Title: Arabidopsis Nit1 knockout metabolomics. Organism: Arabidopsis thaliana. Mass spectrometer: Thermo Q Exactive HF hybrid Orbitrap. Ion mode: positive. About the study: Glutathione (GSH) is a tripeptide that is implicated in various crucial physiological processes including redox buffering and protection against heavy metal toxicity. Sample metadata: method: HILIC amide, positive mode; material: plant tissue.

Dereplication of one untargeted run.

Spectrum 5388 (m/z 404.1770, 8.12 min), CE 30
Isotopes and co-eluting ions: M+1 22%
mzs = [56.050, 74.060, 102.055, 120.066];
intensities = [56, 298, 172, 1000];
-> Tentative composition C14H30NO12+. Likely class: Carboxylic acids and derivatives.
Assigned peaks: m/z 120.066 C4H10NO3+ | m/z 102.055 C4H8NO2+ | m/z 74.060 C3H8NO+ | m/z 56.050 C3H6N+

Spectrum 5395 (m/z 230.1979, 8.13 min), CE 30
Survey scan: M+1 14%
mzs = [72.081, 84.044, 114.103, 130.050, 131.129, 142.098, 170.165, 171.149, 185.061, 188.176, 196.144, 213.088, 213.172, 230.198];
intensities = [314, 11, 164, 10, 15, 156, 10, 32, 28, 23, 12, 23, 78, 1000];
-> C10H24N5O+; most likely C10H23N5O as [M+H]+. No structure assigned. Likely class: Carboxylic acids and derivatives.
Assigned peaks: m/z 230.198 C10H24N5O+ precursor | m/z 188.176 C9H22N3O+ | m/z 171.149 C9H19N2O+ | m/z 142.098 C6H12N3O+ | m/z 131.129 C5H15N4+ | m/z 114.103 C5H12N3+ | m/z 72.081 C4H10N+
Candidates for C10H23N5O [M+H]+, with the chance of each: CC(C)C(N)C(=O)NCCCCNC(=N)N (in silico) 15% | CC(C)C(NC(=O)C(N)CCCN)C(=N)N 4% | N=C(NCCCCN)NCCCCNC=O (in silico) 3% | not listed 78%

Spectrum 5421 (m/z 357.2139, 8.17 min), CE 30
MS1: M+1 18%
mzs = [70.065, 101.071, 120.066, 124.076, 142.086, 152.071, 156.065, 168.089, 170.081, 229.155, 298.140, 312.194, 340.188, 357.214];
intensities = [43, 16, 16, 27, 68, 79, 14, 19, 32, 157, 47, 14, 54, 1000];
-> Tentative composition C16H29N4O5+.
Assigned peaks: m/z 357.214 C16H29N4O5+ precursor | m/z 340.188 C16H26N3O5+ | m/z 298.140 C13H20N3O5+ | m/z 229.155 C11H21N2O3+ | m/z 170.081 C8H12NO3+ | m/z 168.089 C8H12N2O2+• | m/z 156.065 C7H10NO3+ | m/z 152.071 C8H10NO2+ | m/z 142.086 C7H12NO2+ | m/z 124.076 C7H10NO+ | m/z 120.066 C4H10NO3+ | m/z 101.071 C4H9N2O+ | m/z 70.065 C4H8N+

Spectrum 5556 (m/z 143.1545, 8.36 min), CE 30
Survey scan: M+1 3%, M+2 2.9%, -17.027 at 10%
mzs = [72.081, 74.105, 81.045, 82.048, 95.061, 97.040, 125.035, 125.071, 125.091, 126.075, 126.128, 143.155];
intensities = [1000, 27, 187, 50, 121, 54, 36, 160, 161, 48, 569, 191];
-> Composition C8H19N2+; not identified further.
Assigned peaks: m/z 143.155 C8H19N2+ precursor | m/z 126.128 C8H16N+ | m/z 72.081 C4H10N+

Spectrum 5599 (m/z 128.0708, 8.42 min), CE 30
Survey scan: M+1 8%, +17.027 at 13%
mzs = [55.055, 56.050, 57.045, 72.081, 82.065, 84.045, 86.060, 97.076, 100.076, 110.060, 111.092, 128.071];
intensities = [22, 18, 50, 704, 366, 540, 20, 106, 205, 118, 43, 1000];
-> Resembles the [M+H-H2O]+ spectrum of 5-aminopentanoate (NCCCCC(=O)O, m/z 100.0757); the precursor differs by +CO. Ion formula C6H10NO2+. The formula is firmer than the structure.
Assigned peaks: m/z 128.071 C6H10NO2+ precursor | m/z 110.060 C6H8NO+ | m/z 100.076 C5H10NO+ | m/z 86.060 C4H8NO+ | m/z 84.045 C4H6NO+ | m/z 82.065 C5H8N+ | m/z 72.081 C4H10N+ | m/z 56.050 C3H6N+ | m/z 55.055 C4H7+

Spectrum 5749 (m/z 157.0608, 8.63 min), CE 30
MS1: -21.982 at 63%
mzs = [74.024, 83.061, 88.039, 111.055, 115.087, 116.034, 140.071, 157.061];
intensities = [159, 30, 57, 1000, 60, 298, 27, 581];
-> C6H9N2O3+; most likely C6H8N2O3 as [M+H]+. No structure assigned. Likely class: Carboxylic acids and derivatives.
Assigned peaks: m/z 157.061 C6H9N2O3+ precursor | m/z 116.034 C4H6NO3+ | m/z 111.055 C5H7N2O+ | m/z 88.039 C3H6NO2+ | m/z 74.024 C2H4NO2+
Candidates for C6H8N2O3 [M+H]+, with the chance of each: 2-methyl-6-oxo-4,5-dihydro-1H-pyrimidine-4-carboxylic acid, CC1=NC(C(=O)O)CC(=O)N1 41% | C#CNC(=O)CC(N)C(=O)O (in silico) 4% | not listed 55%

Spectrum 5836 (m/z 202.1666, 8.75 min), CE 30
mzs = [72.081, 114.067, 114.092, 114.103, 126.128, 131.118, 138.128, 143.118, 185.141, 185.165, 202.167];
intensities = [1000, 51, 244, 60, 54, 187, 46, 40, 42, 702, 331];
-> C8H20N5O+; most likely C8H19N5O as [M+H]+. No structure assigned. Likely class: Carboxylic acids and derivatives.
Assigned peaks: m/z 202.167 C8H20N5O+ precursor | m/z 185.141 C8H17N4O+ | m/z 131.118 C6H15N2O+ | m/z 114.103 C5H12N3+ | m/z 114.092 C6H12NO+ | m/z 114.067 C4H8N3O+ | m/z 72.081 C4H10N+
Candidates for C8H19N5O [M+H]+, with the chance of each: N=C(N)NCCCCNC(=O)CCN (in silico) 10% | N=C(N)NCCC(=O)NCCCCN (in silico) 6% | not listed 84%

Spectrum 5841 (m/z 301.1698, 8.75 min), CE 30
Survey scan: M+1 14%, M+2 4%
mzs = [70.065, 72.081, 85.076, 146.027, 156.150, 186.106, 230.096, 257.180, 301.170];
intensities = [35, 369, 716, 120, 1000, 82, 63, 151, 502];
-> Best formula C13H24N4O2S as [M+H]+; not identified further.
Assigned peaks: m/z 301.170 C13H25N4O2S+ precursor | m/z 257.180 C12H25N4S+ | m/z 230.096 C9H16N3O2S+ | m/z 186.106 C8H16N3S+ | m/z 156.150 C8H18N3+ | m/z 146.027 C5H8NO2S+ | m/z 85.076 C4H9N2+ | m/z 72.081 C4H10N+

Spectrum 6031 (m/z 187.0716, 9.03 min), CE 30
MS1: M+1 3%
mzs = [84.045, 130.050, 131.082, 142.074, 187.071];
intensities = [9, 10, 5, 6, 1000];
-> Composition C7H11N2O4+; not identified further.
Assigned peaks: m/z 187.071 C7H11N2O4+ precursor | m/z 131.082 C5H11N2O2+ | m/z 130.050 C5H8NO3+ | m/z 84.045 C4H6NO+

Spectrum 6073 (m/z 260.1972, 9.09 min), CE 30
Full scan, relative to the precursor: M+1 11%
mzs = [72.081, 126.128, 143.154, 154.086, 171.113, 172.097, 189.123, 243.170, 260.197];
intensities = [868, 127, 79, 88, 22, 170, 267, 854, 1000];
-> C12H26N3O3+; most likely C12H25N3O3 as [M+H]+. No structure assigned.
Assigned peaks: m/z 260.197 C12H26N3O3+ precursor | m/z 243.170 C12H23N2O3+ | m/z 189.123 C8H17N2O3+ | m/z 172.097 C8H14NO3+ | m/z 143.154 C8H19N2+ | m/z 126.128 C8H16N+ | m/z 72.081 C4H10N+
Candidates for C12H25N3O3 [M+H]+, with the chance of each: NCCCCNCCCCNC(=O)CCC(=O)O (in silico) 22% | not listed 78%

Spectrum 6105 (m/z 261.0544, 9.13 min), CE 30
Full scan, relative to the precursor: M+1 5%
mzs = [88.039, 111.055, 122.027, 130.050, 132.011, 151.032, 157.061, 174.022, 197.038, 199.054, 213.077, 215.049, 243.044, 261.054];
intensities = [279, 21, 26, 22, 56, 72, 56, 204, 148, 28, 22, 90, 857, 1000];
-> Composition C9H13N2O5S+; not identified further.
Assigned peaks: m/z 261.054 C9H13N2O5S+ precursor | m/z 243.044 C9H11N2O4S+ | m/z 215.049 C8H11N2O3S+ | m/z 197.038 C8H9N2O2S+ | m/z 174.022 C6H8NO3S+ | m/z 157.061 C6H9N2O3+ | m/z 151.032 C7H7N2S+ | m/z 132.011 C4H6NO2S+ | m/z 88.039 C3H6NO2+

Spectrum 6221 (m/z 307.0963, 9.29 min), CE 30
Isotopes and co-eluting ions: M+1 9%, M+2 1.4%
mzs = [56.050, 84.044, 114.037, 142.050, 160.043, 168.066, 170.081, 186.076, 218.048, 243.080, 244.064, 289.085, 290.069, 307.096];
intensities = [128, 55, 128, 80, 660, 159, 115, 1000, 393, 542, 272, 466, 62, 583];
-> Tentative composition C11H19N2O6S+.
Assigned peaks: m/z 307.096 C11H19N2O6S+ precursor | m/z 290.069 C11H16NO6S+ | m/z 289.085 C11H17N2O5S+ | m/z 244.064 C10H14NO4S+ | m/z 243.080 C10H15N2O3S+ | m/z 218.048 C8H12NO4S+ | m/z 186.076 C8H12NO4+ | m/z 170.081 C8H12NO3+ | m/z 168.066 C8H10NO3+ | m/z 160.043 C6H10NO2S+ | m/z 142.050 C6H8NO3+ | m/z 114.037 C5H8NS+ | m/z 84.044 C4H6NO+ | m/z 56.050 C3H6N+
